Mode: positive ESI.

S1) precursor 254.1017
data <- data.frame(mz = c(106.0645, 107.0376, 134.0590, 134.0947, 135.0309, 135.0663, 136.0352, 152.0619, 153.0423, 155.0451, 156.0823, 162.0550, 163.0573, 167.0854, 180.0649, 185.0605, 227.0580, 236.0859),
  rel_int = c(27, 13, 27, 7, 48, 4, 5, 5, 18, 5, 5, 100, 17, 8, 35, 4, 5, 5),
  annotation = c("C7H8N+", NA, "C8H8NO+", NA, "C7H5NO2+•", NA, NA, NA, "C7H7NO3+•", NA, NA, "C9H8NO2+ loss of C3H8O3", NA, NA, "C9H10NO3+ loss of C3H6O2", NA, NA, NA))
Assignment: C12H16NO5+; most likely C12H15NO5 as [M+H]+. No structure assigned. It comes off at 4.3 min.

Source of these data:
The study covers: Homo sapiens, Rattus norvegicus
Acquired on: maXis
Preparation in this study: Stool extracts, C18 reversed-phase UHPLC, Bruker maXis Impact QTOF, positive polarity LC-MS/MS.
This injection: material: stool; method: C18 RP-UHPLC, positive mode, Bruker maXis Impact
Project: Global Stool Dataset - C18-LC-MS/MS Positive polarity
